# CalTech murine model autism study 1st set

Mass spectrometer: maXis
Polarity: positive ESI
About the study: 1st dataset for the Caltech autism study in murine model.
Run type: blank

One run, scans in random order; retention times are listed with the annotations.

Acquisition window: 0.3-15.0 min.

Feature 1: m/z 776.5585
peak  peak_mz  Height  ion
1  146.979  10
2  184.073  84  C5H15NO4P+
3  185.077  8
4  307.300  17  C21H39O+
5  355.069  9
6  371.099  6
7  385.273  100  C25H37O3+
8  386.283  19
9  392.289  23  C20H43NO4P+
10  508.280  8  C27H43NO6P+
11  575.513  8
12  577.512  15
13  597.484  7
14  635.533  18
15  721.472  8
16  773.596  11
17  774.595  9
18  776.557  66  C45H79NO7P+ precursor
Feature 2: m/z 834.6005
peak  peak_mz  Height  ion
1  124.998  2
2  146.981  5
3  184.072  100  C5H15NO4P+
4  185.075  7
5  649.516  3
6  651.535  4
7  652.536  3
8  773.507  4
9  830.568  6
10  831.572  6
11  832.584  12
12  834.594  23  C48H85NO8P+ precursor
Feature 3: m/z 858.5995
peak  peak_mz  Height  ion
1  86.096  3
2  125.000  5  C2H6O4P+
3  146.981  5
4  184.072  100  C5H15NO4P+
5  185.076  6
6  671.507  4
7  672.497  4
8  795.482  3
9  854.565  7
10  855.569  9
11  856.574  4
12  858.597  25  C50H85NO8P+ precursor
Feature 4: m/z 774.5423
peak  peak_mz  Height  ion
1  81.069  8  C6H9+
2  119.083  6
3  124.998  5  C2H6O4P+
4  131.085  7  C10H11+
5  133.100  7  C10H13+
6  184.072  90  C5H15NO4P+
7  292.297  8  C20H38N+
8  385.273  77
9  386.278  20
10  390.274  30  C20H41NO4P+
11  391.280  7
12  508.282  7  C27H43NO6P+
13  633.528  23
14  634.525  9
15  770.579  6
16  771.577  7
17  772.581  14
18  774.544  100  C45H77NO7P+ precursor
Feature 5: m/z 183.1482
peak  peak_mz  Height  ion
1  156.137  98  C9H18NO+ (HCN lost)
2  157.140  6
3  183.148  100  C10H19N2O+ precursor
Feature 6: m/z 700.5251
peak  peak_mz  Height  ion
1  97.106  10
2  184.073  100  C5H15NO4P+
3  237.220  11  C16H29O+
4  266.282  11  C18H36N+
5  311.258  41  C19H35O3+
6  313.272  44  C19H37O3+
7  337.276  72  C24H35N+•
8  338.275  32
9  339.287  24  C21H39O3+
10  364.223  10  C17H35NO5P+
11  364.258  23  C18H39NO4P+
12  390.274  13  C20H41NO4P+
13  434.283  14
14  559.505  24  C37H67O3+ (C2H8NO4P lost)
15  561.521  11  C37H69O3+ (C2H6NO4P lost)
16  563.536  17  C37H71O3+ (C2H4NO4P lost)
17  698.481  14
18  700.527  80  C39H75NO7P+ precursor
Feature 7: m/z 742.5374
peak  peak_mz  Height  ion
1  95.084  4
2  124.999  2
3  184.073  41  C5H15NO4P+
4  265.250  3
5  306.279  4
6  339.285  3
7  601.447  3
8  601.518  100  C39H69O4+ (C2H8NO4P lost)
9  602.521  42
10  603.534  23  C39H71O4+ (C2H6NO4P lost)
11  604.539  8
12  605.554  2
13  742.540  47  C41H77NO8P+ precursor
Feature 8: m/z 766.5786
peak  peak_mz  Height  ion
1  101.070  22
2  102.127  2
3  125.000  2
4  146.981  2
5  184.072  100  C5H15NO4P+
6  185.078  16
7  186.076  5
8  339.284  2
9  627.539  16
10  628.535  5
11  629.548  6  C41H73O4+ (C3H8NO3P lost)
12  630.552  3
13  762.594  7
14  763.535  2
15  763.599  12
16  764.538  3
17  766.575  18  C44H81NO7P+ precursor
Feature 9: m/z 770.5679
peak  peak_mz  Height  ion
1  109.100  9  C8H13+
2  146.979  10
3  164.006  12
4  184.072  100  C5H15NO4P+
5  267.276  6
6  363.291  6
7  363.985  6
8  625.515  8
9  627.536  25  C41H71O4+ (C2H10NO4P lost)
10  628.538  14  C37H75NO4P+ (C6H6O4 lost)
11  629.550  65  C41H73O4+ (C2H8NO4P lost)
12  630.551  36
13  631.560  11  C41H75O4+ (C2H6NO4P lost)
14  729.479  6
15  730.485  6
16  754.540  6  C42H77NO8P+ (CH4 lost)
17  768.562  36
18  770.577  45
Feature 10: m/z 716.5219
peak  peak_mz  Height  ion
1  121.101  5  C9H13+
2  184.073  30  C5H15NO4P+
3  219.213  3
4  237.219  3
5  247.236  2
6  265.245  2
7  280.259  4
8  308.297  2
9  311.254  3
10  575.503  100  C37H67O4+ (C2H8NO4P lost)
11  576.507  41
12  577.512  10
13  578.510  5
14  716.522  46
Feature 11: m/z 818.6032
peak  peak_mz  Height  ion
1  124.999  6  C2H6O4P+
2  164.007  4
3  184.072  100  C5H15NO4P+
4  185.076  7
5  651.533  3
6  674.514  4
7  677.551  5  C45H73O4+ (C3H12NO3P lost)
8  772.494  3
9  814.529  6
10  814.633  4
11  814.690  2
12  815.541  13
13  815.635  4
14  815.693  8
15  816.542  3
16  816.656  3
17  816.702  3
18  818.602  18  C48H85NO7P+ precursor
Feature 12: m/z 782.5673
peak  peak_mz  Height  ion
1  86.095  3
2  124.999  5
3  146.981  15  C2H5NaO4P+
4  184.072  100
5  185.076  6
6  577.519  6
7  599.500  10
8  600.505  5
9  723.498  12
10  724.498  4
11  734.566  2
12  778.551  3
13  779.530  3
14  780.560  4
15  782.568  84
Feature 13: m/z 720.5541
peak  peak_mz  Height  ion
1  125.000  2
2  184.072  100  C5H15NO4P+
3  185.076  7
4  720.553  47  C39H79NO8P+ precursor
Feature 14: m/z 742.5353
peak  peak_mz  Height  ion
1  87.041  7
2  146.982  27  C2H5NaO4P+
3  184.071  68
4  203.123  8
5  258.167  6
6  313.274  12  C19H37O3+
7  361.273  7
8  502.331  5
9  537.483  10
10  559.465  16
11  601.520  44
12  602.522  9
13  603.537  10
14  605.544  7  C37H74NaO4+ (C2H4NO4P lost)
15  683.464  20  C36H69NaO8P+ (C3H9N lost)
16  684.463  10
17  740.533  9
18  742.538  100  C39H78NNaO8P+ precursor
Feature 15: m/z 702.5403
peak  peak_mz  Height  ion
1  124.999  3
2  184.073  100  C5H15NO4P+
3  185.076  4
4  279.270  2
5  311.254  13
6  313.270  8
7  339.287  10  C21H39O3+
8  364.265  3
9  390.278  4  C20H41NO4P+
10  561.524  2
11  563.501  3
12  564.516  3
13  700.530  7
14  702.538  11  C39H77NO7P+ precursor
Feature 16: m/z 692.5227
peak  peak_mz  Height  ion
1  84.089  5
2  85.098  4
3  101.068  4
4  125.000  4
5  184.072  68  C5H15NO4P+
6  185.076  5
7  186.085  5
8  210.185  4
9  239.234  8
10  279.278  4
11  282.277  16  C18H36NO+
12  364.285  4  C22H38NO3+
13  498.024  7
14  551.501  100  C35H67O4+ (C2H8NO4P lost)
15  551.674  4
16  552.508  30
17  689.453  8
18  690.799  4
Feature 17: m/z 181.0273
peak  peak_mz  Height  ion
1  98.975  100  H3O4S+ (C4H6N2 lost)
2  100.943  7
3  105.017  11  C3H5O4+ (CH4N2S lost)
4  116.987  34
5  122.949  13
6  139.964  13
7  140.000  38  C2H6NO4S+ (C2H3N lost)
8  141.007  9
9  141.929  13
10  141.957  10
11  143.013  10
12  145.010  7
13  145.961  7
14  150.958  10
15  158.012  26
16  158.961  13
17  168.966  12
18  176.021  10
Feature 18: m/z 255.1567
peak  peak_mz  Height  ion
1  79.023  13
2  81.067  7
3  125.983  8
4  136.124  8
5  149.127  7
6  163.147  8  C12H19+ (H5NaO4 lost)
7  178.927  7
8  191.967  12
9  193.879  7
10  195.135  100  C10H20NaO2+ (C2H4O2 lost)
11  196.141  13
12  209.973  7
13  214.986  26
14  221.995  7
15  226.038  8
16  232.005  7
17  239.149  19
18  255.157  61  C12H24NaO4+ precursor
Feature 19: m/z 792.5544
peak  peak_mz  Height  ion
1  125.000  9  C2H6O4P+
2  164.008  7
3  184.072  100  C5H15NO4P+
4  185.074  10
5  504.354  4
6  605.554  19  C42H71NO+•
7  606.552  7
8  649.522  5
9  651.533  35  C43H71O4+ (C2H8NO4P lost)
10  652.537  15
11  653.542  4
12  788.619  9
13  788.648  9
14  789.521  7
15  789.621  9
16  790.537  5
17  790.591  5
18  792.557  43  C45H79NO8P+ precursor
Feature 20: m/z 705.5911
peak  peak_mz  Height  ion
1  124.999  3
2  184.072  100  C5H15NO4P+
3  185.075  5
4  703.574  24
5  705.591  37  C39H82N2O6P+ precursor
Feature 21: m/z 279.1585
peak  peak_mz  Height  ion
1  83.088  7
2  145.016  6
3  147.975  11
4  148.986  7
5  149.022  100  C8H5O3+ (C8H18O lost)
6  150.025  12
7  197.917  10
8  205.083  13
9  206.099  7
10  211.932  9
11  215.029  7
12  217.924  7
13  230.893  8
14  239.855  6
15  256.936  7
16  257.935  8
17  261.055  8
18  279.160  8  C16H23O4+ precursor
Feature 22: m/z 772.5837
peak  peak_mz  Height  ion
1  125.000  5  C2H6O4P+
2  148.121  2
3  184.073  100  C5H15NO4P+
4  185.074  4
5  264.265  2
6  341.306  4
7  385.285  3
8  601.509  2
9  627.533  12  C41H71O4+ (C2H12NO4P lost)
10  628.541  8  C37H75NO4P+ (C6H8O4 lost)
11  629.536  4
12  768.589  4
13  769.561  11
14  770.548  5
15  772.588  44  C43H83NO8P+ precursor

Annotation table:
1 (776.5585): The ion is C45H79NO7P+. Likely class: Glycerophospholipids. RT 13.1 min.
2 (834.6005): Lipid PC 40:6 (C48H84NO8P, [M+H]+); chains and positions are not fixed. RT 12.2 min.
3 (858.5995): Lipid PC 42:8 (C50H84NO8P, [M+H]+); chains and positions are not fixed. RT 11.5 min.
4 (774.5423): The ion is C45H77NO7P+. Likely class: Glycerophospholipids. RT 11.3 min.
5 (183.1482): C10H19N2O+; most likely C10H18N2O as [M+H]+. No structure assigned. RT 4.9 min.
6 (700.5251): The ion is C39H75NO7P+. Likely class: Glycerophospholipids. RT 12.2 min.
7 (742.5374): The ion is C41H77NO8P+. Confidence 0.99. RT 11.6 min.
8 (766.5786): The ion is C44H81NO7P+. Confidence 1.00. RT 12.4 min.
9 (770.5679): The ion is C43H81NO8P+. Likely class: Glycerophospholipids. RT 12.1 min.
10 (716.5219): The ion is C39H75NO8P+. Likely class: Glycerophospholipids. Confidence 1.00. RT 11.1 min.
11 (818.6032): [M+H]+ of PC O-40:7, C48H84NO7P (rule-based lipid annotation). RT 12.6 min.
12 (782.5673): Level 3: C42H82NO8P | [M+Na]+ | PC 34:1 or isomer. Only the total of carbons and double bonds is known. Class: phosphatidylcholine. RT 11.2 min.
13 (720.5541): [M+H]+ of PC 31:0, C39H78NO8P (rule-based lipid annotation). Only the total of carbons and double bonds is known. RT 12.6 min.
14 (742.5353): The ion is C39H78NNaO8P+. Likely class: Glycerophospholipids. This ion alone may not settle the call. Confidence 0.95. RT 12.6 min.
15 (702.5403): The ion is C39H77NO7P+. Likely class: Glycerophospholipids. Confidence 0.96. RT 12.0 min.
16 (692.5227): The ion is C37H75NO8P+. Likely class: Glycerophospholipids. RT 12.9 min.
17 (181.0273): The ion is C4H9N2O4S+. This ion alone may not settle the call. RT 3.7 min.
18 (255.1567): The ion is C12H24NaO4+. RT 6.5 min.
19 (792.5544): The ion is C45H79NO8P+. RT 11.4 min.
20 (705.5911): C39H82N2O6P+; most likely C39H81N2O6P as [M+H]+. No structure assigned. Confidence 0.97. RT 10.7 min.
21 (279.1585): C16H23O4+; most likely C16H22O4 as [M+H]+. No structure assigned. Likely class: Benzene and substituted derivatives. Confidence 0.94. RT 8.9 min.
Possible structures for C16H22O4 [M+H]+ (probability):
Dibutyl phthalate, CCCCOC(=O)c1ccccc1C(=O)OCCCC, p=0.25
Octyl hydrogen phthalate, CCCCCCCCOC(=O)c1ccccc1C(=O)O, p=0.04
Diisobutyl phthalate, CC(C)COC(=O)c1ccccc1C(=O)OCC(C)C, p=0.03
none of these, p=0.68
22 (772.5837): The ion is C43H83NO8P+. Likely class: Glycerophospholipids. Confidence 1.00. RT 10.1 min.
